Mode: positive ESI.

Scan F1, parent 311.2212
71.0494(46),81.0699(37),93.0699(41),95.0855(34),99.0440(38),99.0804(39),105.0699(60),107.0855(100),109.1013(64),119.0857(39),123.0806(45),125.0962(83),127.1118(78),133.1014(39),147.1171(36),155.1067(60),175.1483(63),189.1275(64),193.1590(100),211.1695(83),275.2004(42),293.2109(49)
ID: Composition C18H31O4+; not identified further. Confidence 1.00. tR 3.5 min.
Peak formulas, by exact mass: 71.0494 C4H7O+; 81.0699 C6H9+; 93.0699 C7H9+; 95.0855 C7H11+; 99.0440 C5H7O2+; 99.0804 C6H11O+; 105.0699 C8H9+; 107.0855 C8H11+; 109.1013 C8H13+; 119.0857 C9H11+; 123.0806 C8H11O+; 125.0962 C8H13O+; 127.1118 C8H15O+; 133.1014 C10H13+; 147.1171 C11H15+; 155.1067 C9H15O2+; 175.1483 C13H19+; 193.1590 C13H21O+; 211.1695 C13H23O2+; 275.2004 C18H27O2+; 293.2109 C18H29O3+

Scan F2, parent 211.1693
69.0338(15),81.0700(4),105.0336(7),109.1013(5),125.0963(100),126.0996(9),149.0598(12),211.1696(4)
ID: Composition C13H23O2+; not identified further. Confidence 0.99. tR 3.7 min.
Peak formulas, by exact mass: 69.0338 C4H5O+; 81.0700 C6H9+; 109.1013 C8H13+; 125.0963 C8H13O+; 211.1696 C13H23O2+ precursor

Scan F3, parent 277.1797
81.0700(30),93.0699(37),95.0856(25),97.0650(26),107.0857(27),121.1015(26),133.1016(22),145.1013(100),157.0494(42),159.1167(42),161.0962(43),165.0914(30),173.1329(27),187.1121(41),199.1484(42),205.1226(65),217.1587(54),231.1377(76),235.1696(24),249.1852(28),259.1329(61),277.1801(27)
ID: Composition C17H25O3+; not identified further. Confidence 0.98. tR 3.7 min.
Peak formulas, by exact mass: 81.0700 C6H9+; 93.0699 C7H9+; 95.0856 C7H11+; 97.0650 C6H9O+; 107.0857 C8H11+; 121.1015 C9H13+; 133.1016 C10H13+; 145.1013 C11H13+; 159.1167 C12H15+; 161.0962 C11H13O+; 165.0914 C10H13O2+; 173.1329 C13H17+; 187.1121 C13H15O+; 199.1484 C15H19+; 205.1226 C13H17O2+; 217.1587 C15H21O+; 231.1377 C15H19O2+; 235.1696 C15H23O2+; 249.1852 C16H25O2+; 277.1801 C17H25O3+ precursor

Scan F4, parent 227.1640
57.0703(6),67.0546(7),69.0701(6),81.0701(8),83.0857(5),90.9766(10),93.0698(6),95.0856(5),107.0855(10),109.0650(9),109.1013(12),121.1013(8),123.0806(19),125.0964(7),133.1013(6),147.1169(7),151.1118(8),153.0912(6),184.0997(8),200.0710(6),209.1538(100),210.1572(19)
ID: Composition C13H23O3+; not identified further. Confidence 1.00. tR 3.8 min.
Peak formulas, by exact mass: 57.0703 C4H9+; 67.0546 C5H7+; 69.0701 C5H9+; 81.0701 C6H9+; 83.0857 C6H11+; 93.0698 C7H9+; 95.0856 C7H11+; 107.0855 C8H11+; 109.0650 C7H9O+; 109.1013 C8H13+; 121.1013 C9H13+; 123.0806 C8H11O+; 125.0964 C8H13O+; 133.1013 C10H13+; 147.1169 C11H15+; 151.1118 C10H15O+; 153.0912 C9H13O2+; 209.1538 C13H21O2+

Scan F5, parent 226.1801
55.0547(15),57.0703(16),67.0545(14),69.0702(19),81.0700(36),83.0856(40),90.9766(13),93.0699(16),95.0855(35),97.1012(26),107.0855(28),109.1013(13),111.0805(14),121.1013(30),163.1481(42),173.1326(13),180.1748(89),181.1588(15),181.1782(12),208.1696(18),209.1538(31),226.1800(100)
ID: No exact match. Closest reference: FA 13:1;O2 ([M+H-H2O]+ 227.1642), shifted by -0.9840 (+HN -O). Ion formula C13H24NO2+. Reads as O replaced by NH (such as acid to amide). The scaffold is a hypothesis. tR 3.8 min.
Peak formulas, by exact mass: 55.0547 C4H7+; 57.0703 C4H9+; 67.0545 C5H7+; 69.0702 C5H9+; 81.0700 C6H9+; 83.0856 C6H11+; 93.0699 C7H9+; 95.0855 C7H11+; 97.1012 C7H13+; 107.0855 C8H11+; 109.1013 C8H13+; 111.0805 C7H11O+; 121.1013 C9H13+; 163.1481 C12H19+; 180.1748 C12H22N+; 181.1588 C12H21O+; 226.1800 C13H24NO2+ precursor

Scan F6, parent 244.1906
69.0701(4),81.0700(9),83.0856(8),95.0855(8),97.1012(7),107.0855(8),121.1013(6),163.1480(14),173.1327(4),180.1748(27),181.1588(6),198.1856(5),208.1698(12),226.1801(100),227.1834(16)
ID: Likely formula C13H25NO3 ([M+H]+, ion C13H26NO3+). Class: Fatty Acyls. Confidence 0.98. tR 3.8 min.
Peak formulas, by exact mass: 69.0701 C5H9+; 81.0700 C6H9+; 83.0856 C6H11+; 95.0855 C7H11+; 97.1012 C7H13+; 107.0855 C8H11+; 121.1013 C9H13+; 163.1480 C12H19+; 173.1327 C13H17+; 180.1748 C12H22N+; 181.1588 C12H21O+; 198.1856 C12H24NO+; 208.1698 C13H22NO+; 226.1801 C13H24NO2+
Possible structures for C13H25NO3 [M+H]+ (probability): 13-amino-13-oxotridecanoic acid, NC(=O)CCCCCCCCCCCC(=O)O (in silico), p=21%; other, p=79%

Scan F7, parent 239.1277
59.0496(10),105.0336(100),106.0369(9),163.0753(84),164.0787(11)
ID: Likely formula C13H18O4 ([M+H]+, ion C13H19O4+). Confidence 0.98. tR 3.8 min.
Peak formulas, by exact mass: 59.0496 C3H7O+; 105.0336 C7H5O+; 163.0753 C10H11O2+
Possible structures for C13H18O4 [M+H]+ (probability): 2-[2-(2-methoxyethoxy)ethoxy]-1-phenylethanone, COCCOCCOCC(=O)c1ccccc1, p=14%; 1-(2-hydroxypropoxy)propan-2-yl benzoate, CC(O)COCC(C)OC(=O)c1ccccc1, p=9%; other, p=77%

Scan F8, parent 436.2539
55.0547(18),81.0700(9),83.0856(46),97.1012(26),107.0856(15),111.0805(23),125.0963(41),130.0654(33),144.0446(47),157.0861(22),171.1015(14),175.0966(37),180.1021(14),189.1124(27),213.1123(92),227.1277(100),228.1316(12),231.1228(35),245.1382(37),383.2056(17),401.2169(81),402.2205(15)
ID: Composition C20H38NO9+; not identified further. Class: Glycerolipids. Confidence 0.99. tR 3.9 min.
Peak formulas, by exact mass: 55.0547 C4H7+; 81.0700 C6H9+; 83.0856 C6H11+; 97.1012 C7H13+; 107.0856 C8H11+; 111.0805 C7H11O+; 125.0963 C8H13O+; 157.0861 C8H13O3+; 171.1015 C9H15O3+; 175.0966 C8H15O4+; 180.1021 C10H14NO2+; 189.1124 C9H17O4+; 213.1123 C11H17O4+; 227.1277 C12H19O4+; 231.1228 C11H19O5+; 245.1382 C12H21O5+; 383.2056 C20H31O7+; 401.2169 C20H33O8+

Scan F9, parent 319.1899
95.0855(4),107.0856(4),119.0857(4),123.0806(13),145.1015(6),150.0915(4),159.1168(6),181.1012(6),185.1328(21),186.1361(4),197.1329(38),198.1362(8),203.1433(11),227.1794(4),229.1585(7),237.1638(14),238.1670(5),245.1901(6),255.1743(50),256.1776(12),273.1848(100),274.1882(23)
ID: Likely formula C19H26O4 ([M+H]+, ion C19H27O4+). Confidence 0.90. tR 3.9 min.
Peak formulas, by exact mass: 95.0855 C7H11+; 107.0856 C8H11+; 119.0857 C9H11+; 123.0806 C8H11O+; 145.1015 C11H13+; 159.1168 C12H15+; 185.1328 C14H17+; 197.1329 C15H17+; 203.1433 C14H19O+; 227.1794 C17H23+; 229.1585 C16H21O+; 237.1638 C18H21+; 245.1901 C17H25O+; 255.1743 C18H23O+; 273.1848 C18H25O2+

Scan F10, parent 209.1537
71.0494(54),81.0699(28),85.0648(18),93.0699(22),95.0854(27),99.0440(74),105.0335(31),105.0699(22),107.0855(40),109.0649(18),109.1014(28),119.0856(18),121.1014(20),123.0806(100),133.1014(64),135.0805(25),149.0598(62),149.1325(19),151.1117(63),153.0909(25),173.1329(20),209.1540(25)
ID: Composition C13H21O2+; not identified further. Confidence 1.00. tR 4.0 min.
Peak formulas, by exact mass: 71.0494 C4H7O+; 81.0699 C6H9+; 85.0648 C5H9O+; 93.0699 C7H9+; 95.0854 C7H11+; 99.0440 C5H7O2+; 105.0335 C7H5O+; 105.0699 C8H9+; 107.0855 C8H11+; 109.0649 C7H9O+; 109.1014 C8H13+; 119.0856 C9H11+; 121.1014 C9H13+; 123.0806 C8H11O+; 133.1014 C10H13+; 135.0805 C9H11O+; 149.1325 C11H17+; 151.1117 C10H15O+; 153.0909 C9H13O2+; 173.1329 C13H17+; 209.1540 C13H21O2+ precursor

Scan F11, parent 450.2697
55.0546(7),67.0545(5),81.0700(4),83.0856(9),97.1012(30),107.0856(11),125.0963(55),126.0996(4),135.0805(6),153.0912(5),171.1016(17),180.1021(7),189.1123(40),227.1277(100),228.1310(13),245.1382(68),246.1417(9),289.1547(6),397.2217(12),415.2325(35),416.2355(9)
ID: Best ion formula, uncertain: C21H40NO9+. tR 4.0 min.
Peak formulas, by exact mass: 55.0546 C4H7+; 67.0545 C5H7+; 81.0700 C6H9+; 83.0856 C6H11+; 97.1012 C7H13+; 107.0856 C8H11+; 125.0963 C8H13O+; 135.0805 C9H11O+; 153.0912 C9H13O2+; 171.1016 C9H15O3+; 180.1021 C10H14NO2+; 189.1123 C9H17O4+; 227.1277 C12H19O4+; 245.1382 C12H21O5+; 397.2217 C21H33O7+; 415.2325 C21H35O8+

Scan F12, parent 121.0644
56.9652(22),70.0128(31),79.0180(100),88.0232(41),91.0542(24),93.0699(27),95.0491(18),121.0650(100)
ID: Composition C8H9O+; not identified further. Confidence 0.97. tR 4.2 min.
Peak formulas, by exact mass: 79.0180 C5H3O+; 91.0542 C7H7+; 93.0699 C7H9+; 95.0491 C6H7O+; 121.0650 C8H9O+ precursor

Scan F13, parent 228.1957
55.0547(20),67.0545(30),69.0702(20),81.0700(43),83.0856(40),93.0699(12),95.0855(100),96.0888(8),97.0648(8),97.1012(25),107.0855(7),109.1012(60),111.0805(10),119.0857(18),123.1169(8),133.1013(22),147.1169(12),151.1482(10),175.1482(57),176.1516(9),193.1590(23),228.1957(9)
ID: Composition C13H26NO2+; not identified further. Class: Fatty Acyls. Confidence 1.00. tR 4.2 min.
Peak formulas, by exact mass: 55.0547 C4H7+; 67.0545 C5H7+; 69.0702 C5H9+; 81.0700 C6H9+; 83.0856 C6H11+; 93.0699 C7H9+; 95.0855 C7H11+; 97.0648 C6H9O+; 97.1012 C7H13+; 107.0855 C8H11+; 109.1012 C8H13+; 111.0805 C7H11O+; 119.0857 C9H11+; 123.1169 C9H15+; 133.1013 C10H13+; 147.1169 C11H15+; 151.1482 C11H19+; 175.1482 C13H19+; 193.1590 C13H21O+; 228.1957 C13H26NO2+ precursor

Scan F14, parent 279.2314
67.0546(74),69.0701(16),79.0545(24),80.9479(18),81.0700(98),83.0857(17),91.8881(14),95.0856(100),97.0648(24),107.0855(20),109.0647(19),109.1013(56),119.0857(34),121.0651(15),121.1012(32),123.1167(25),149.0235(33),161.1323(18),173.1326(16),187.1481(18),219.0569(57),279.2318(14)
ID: Composition C18H31O2+; not identified further. Confidence 1.00. tR 4.3 min.
Peak formulas, by exact mass: 67.0546 C5H7+; 69.0701 C5H9+; 79.0545 C6H7+; 81.0700 C6H9+; 83.0857 C6H11+; 95.0856 C7H11+; 97.0648 C6H9O+; 107.0855 C8H11+; 109.0647 C7H9O+; 109.1013 C8H13+; 119.0857 C9H11+; 121.0651 C8H9O+; 121.1012 C9H13+; 123.1167 C9H15+; 161.1323 C12H17+; 279.2318 C18H31O2+ precursor

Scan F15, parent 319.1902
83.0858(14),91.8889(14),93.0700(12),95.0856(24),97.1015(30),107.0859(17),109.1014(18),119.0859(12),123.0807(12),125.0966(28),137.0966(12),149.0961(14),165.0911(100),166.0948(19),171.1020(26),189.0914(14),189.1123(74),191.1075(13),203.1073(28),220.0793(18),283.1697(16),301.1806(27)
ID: Composition C19H27O4+; not identified further. Confidence 1.00. tR 4.4 min.
Peak formulas, by exact mass: 83.0858 C6H11+; 93.0700 C7H9+; 95.0856 C7H11+; 97.1015 C7H13+; 107.0859 C8H11+; 109.1014 C8H13+; 119.0859 C9H11+; 123.0807 C8H11O+; 125.0966 C8H13O+; 137.0966 C9H13O+; 149.0961 C10H13O+; 165.0911 C10H13O2+; 171.1020 C9H15O3+; 189.0914 C12H13O2+; 189.1123 C9H17O4+; 191.1075 C12H15O2+; 203.1073 C13H15O2+; 283.1697 C19H23O2+; 301.1806 C19H25O3+

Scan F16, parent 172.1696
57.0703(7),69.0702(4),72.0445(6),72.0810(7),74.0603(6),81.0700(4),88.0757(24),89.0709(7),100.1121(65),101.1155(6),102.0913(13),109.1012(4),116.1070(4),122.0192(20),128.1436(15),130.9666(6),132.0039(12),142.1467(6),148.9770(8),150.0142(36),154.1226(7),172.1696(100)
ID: Likely formula C10H21NO ([M+H]+, ion C10H22NO+). Confidence 0.95. tR 4.5 min.
Peak formulas, by exact mass: 57.0703 C4H9+; 69.0702 C5H9+; 72.0445 C3H6NO+; 72.0810 C4H10N+; 74.0603 C3H8NO+; 81.0700 C6H9+; 88.0757 C4H10NO+; 100.1121 C6H14N+; 102.0913 C5H12NO+; 109.1012 C8H13+; 116.1070 C6H14NO+; 128.1436 C8H18N+; 172.1696 C10H22NO+ precursor
Possible structures for C10H21NO [M+H]+ (probability): N,N-Dimethyloctanamide, CCCCCCCC(=O)N(C)C, p=8%; N-pentylpentanamide, CCCCCNC(=O)CCCC, p=5%; Decanamide, CCCCCCCCCC(N)=O, p=5%; other, p=82%

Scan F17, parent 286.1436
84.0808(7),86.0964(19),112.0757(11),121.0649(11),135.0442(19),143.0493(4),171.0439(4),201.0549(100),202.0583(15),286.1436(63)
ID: Neutral formula C17H19NO3 ([M+H]+); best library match Piperine, SMILES O=C(C=CC=Cc1ccc2c(c1)OCO2)N1CCCCC1. Belongs to Alkaloids and derivatives. tR 4.6 min.
Peak formulas, by exact mass: 84.0808 C5H10N+ tetrahydropyridinium (piperidine type); 86.0964 C5H12N+ (piece *N1CCCCC1); 112.0757 C6H10NO+ (piece *C(=O)N1CCCCC1); 135.0442 C8H7O2+; 143.0493 C10H7O+; 171.0439 C11H7O2+; 201.0549 C12H9O3+ (piece *C(=O)C=CC=Cc1ccc2c(c1)OCO2); 286.1436 C17H20NO3+ precursor

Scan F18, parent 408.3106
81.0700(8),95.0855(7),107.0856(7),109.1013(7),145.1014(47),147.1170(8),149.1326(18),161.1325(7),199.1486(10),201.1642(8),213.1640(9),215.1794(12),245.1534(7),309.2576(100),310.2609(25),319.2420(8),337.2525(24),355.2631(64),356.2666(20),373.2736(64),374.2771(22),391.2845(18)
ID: Formula C24H38O4, ion [M+NH4]+. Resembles 12-Ketolithocholic acid (CC(CCC(=O)O)C1CCC2C3CCC4CC(O)CCC4(C)C3CC(=O)C12C) but not peak for peak; possibly an isomer. Belongs to Steroids and steroid derivatives. tR 4.7 min.
Peak formulas, by exact mass: 81.0700 C6H9+; 95.0855 C7H11+; 107.0856 C8H11+; 109.1013 C8H13+; 145.1014 C11H13+; 147.1170 C11H15+; 149.1326 C11H17+; 161.1325 C12H17+; 199.1486 C15H19+; 201.1642 C15H21+; 213.1640 C16H21+; 215.1794 C16H23+; 309.2576 C23H33+; 337.2525 C24H33O+; 355.2631 C24H35O2+; 373.2736 C24H37O3+; 391.2845 C24H39O4+

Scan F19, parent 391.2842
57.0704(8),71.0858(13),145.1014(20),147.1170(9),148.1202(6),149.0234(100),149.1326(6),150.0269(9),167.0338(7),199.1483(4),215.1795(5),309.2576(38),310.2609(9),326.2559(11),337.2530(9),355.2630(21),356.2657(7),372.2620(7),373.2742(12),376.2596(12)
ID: C24H38O4, [M+H]+: 12-Ketolithocholic acid or an isomer (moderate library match). CC(CCC(=O)O)C1CCC2C3CCC4CC(O)CCC4(C)C3CC(=O)C12C. (Lipids and lipid-like molecules / Steroids and steroid derivatives). tR 4.7 min.
Peak formulas, by exact mass: 145.1014 C11H13+; 147.1170 C11H15+; 149.0234 C8H5O3+; 149.1326 C11H17+; 167.0338 C8H7O4+; 199.1483 C15H19+; 215.1795 C16H23+; 309.2576 C23H33+; 337.2530 C24H33O+; 355.2630 C24H35O2+; 373.2742 C24H37O3+

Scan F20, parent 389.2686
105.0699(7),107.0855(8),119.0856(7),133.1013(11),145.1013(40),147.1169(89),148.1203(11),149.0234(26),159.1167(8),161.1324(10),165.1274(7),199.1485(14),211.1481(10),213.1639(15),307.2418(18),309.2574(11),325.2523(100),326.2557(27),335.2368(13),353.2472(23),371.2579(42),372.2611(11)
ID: Composition C24H37O4+; not identified further. Class: Steroids and steroid derivatives. Confidence 1.00. tR 4.7 min.
Peak formulas, by exact mass: 105.0699 C8H9+; 107.0855 C8H11+; 119.0856 C9H11+; 133.1013 C10H13+; 145.1013 C11H13+; 147.1169 C11H15+; 149.0234 C8H5O3+; 159.1167 C12H15+; 161.1324 C12H17+; 165.1274 C11H17O+; 199.1485 C15H19+; 211.1481 C16H19+; 213.1639 C16H21+; 307.2418 C23H31+; 309.2574 C23H33+; 325.2523 C23H33O+; 335.2368 C24H31O+; 353.2472 C24H33O2+; 371.2579 C24H35O3+

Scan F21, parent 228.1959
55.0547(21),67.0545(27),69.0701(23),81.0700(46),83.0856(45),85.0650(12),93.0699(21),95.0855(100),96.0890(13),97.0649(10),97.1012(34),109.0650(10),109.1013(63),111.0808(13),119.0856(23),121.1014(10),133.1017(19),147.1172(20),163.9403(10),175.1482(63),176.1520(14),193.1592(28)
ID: Composition C13H26NO2+; not identified further. Class: Fatty Acyls. Confidence 1.00. tR 4.8 min.
Peak formulas, by exact mass: 55.0547 C4H7+; 67.0545 C5H7+; 69.0701 C5H9+; 81.0700 C6H9+; 83.0856 C6H11+; 85.0650 C5H9O+; 93.0699 C7H9+; 95.0855 C7H11+; 97.0649 C6H9O+; 97.1012 C7H13+; 109.0650 C7H9O+; 109.1013 C8H13+; 111.0808 C7H11O+; 119.0856 C9H11+; 121.1014 C9H13+; 133.1017 C10H13+; 147.1172 C11H15+; 175.1482 C13H19+; 193.1592 C13H21O+

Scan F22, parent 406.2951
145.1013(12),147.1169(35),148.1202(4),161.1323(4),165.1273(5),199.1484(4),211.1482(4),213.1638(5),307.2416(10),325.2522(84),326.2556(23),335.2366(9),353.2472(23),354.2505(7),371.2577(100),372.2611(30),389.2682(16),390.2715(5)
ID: Composition C24H40NO4+; not identified further. Class: Steroids and steroid derivatives. Confidence 1.00. tR 4.8 min.
Peak formulas, by exact mass: 145.1013 C11H13+; 147.1169 C11H15+; 161.1323 C12H17+; 165.1273 C11H17O+; 199.1484 C15H19+; 211.1482 C16H19+; 213.1638 C16H21+; 307.2416 C23H31+; 325.2522 C23H33O+; 335.2366 C24H31O+; 353.2472 C24H33O2+; 371.2577 C24H35O3+; 389.2682 C24H37O4+

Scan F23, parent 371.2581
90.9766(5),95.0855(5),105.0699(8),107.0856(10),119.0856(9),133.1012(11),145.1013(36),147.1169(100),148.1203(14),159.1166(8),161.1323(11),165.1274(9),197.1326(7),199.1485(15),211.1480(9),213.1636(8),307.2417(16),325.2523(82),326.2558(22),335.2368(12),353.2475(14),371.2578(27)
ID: Composition C24H35O3+; not identified further. Class: Steroids and steroid derivatives. Confidence 1.00. tR 4.8 min.
Peak formulas, by exact mass: 95.0855 C7H11+; 105.0699 C8H9+; 107.0856 C8H11+; 119.0856 C9H11+; 133.1012 C10H13+; 145.1013 C11H13+; 147.1169 C11H15+; 159.1166 C12H15+; 161.1323 C12H17+; 165.1274 C11H17O+; 197.1326 C15H17+; 199.1485 C15H19+; 211.1480 C16H19+; 213.1636 C16H21+; 307.2417 C23H31+; 325.2523 C23H33O+; 335.2368 C24H31O+; 353.2475 C24H33O2+; 371.2578 C24H35O3+ precursor

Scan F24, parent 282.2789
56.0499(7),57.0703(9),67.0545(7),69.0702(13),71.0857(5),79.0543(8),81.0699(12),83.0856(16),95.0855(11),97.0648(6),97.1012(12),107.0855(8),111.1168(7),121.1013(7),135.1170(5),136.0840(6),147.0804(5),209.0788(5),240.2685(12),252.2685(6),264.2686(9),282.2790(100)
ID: Composition C18H36NO+; not identified further. Confidence 1.00. tR 4.8 min.
Peak formulas, by exact mass: 56.0499 C3H6N+; 57.0703 C4H9+; 67.0545 C5H7+; 69.0702 C5H9+; 71.0857 C5H11+; 79.0543 C6H7+; 81.0699 C6H9+; 83.0856 C6H11+; 95.0855 C7H11+; 97.0648 C6H9O+; 97.1012 C7H13+; 107.0855 C8H11+; 111.1168 C8H15+; 121.1013 C9H13+; 135.1170 C10H15+; 240.2685 C16H34N+; 252.2685 C17H34N+; 264.2686 C18H34N+; 282.2790 C18H36NO+ precursor

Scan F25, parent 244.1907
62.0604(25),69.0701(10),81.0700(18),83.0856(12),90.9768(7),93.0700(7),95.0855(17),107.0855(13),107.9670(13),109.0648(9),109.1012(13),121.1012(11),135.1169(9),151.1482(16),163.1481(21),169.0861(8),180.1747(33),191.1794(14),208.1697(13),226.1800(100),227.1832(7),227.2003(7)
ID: Likely formula C13H25NO3 ([M+H]+, ion C13H26NO3+). Class: Fatty Acyls. Confidence 0.93. tR 4.9 min.
Peak formulas, by exact mass: 62.0604 C2H8NO+; 69.0701 C5H9+; 81.0700 C6H9+; 83.0856 C6H11+; 93.0700 C7H9+; 95.0855 C7H11+; 107.0855 C8H11+; 109.0648 C7H9O+; 109.1012 C8H13+; 121.1012 C9H13+; 135.1169 C10H15+; 151.1482 C11H19+; 163.1481 C12H19+; 180.1747 C12H22N+; 208.1697 C13H22NO+; 226.1800 C13H24NO2+
Possible structures for C13H25NO3 [M+H]+ (probability): 13-amino-13-oxotridecanoic acid, NC(=O)CCCCCCCCCCCC(=O)O (in silico), p=21%; other, p=79%

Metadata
Organism: Homo sapiens
Acquired on: Q Exactive
Run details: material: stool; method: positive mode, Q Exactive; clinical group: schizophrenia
Title: Schizophrenia and aging study
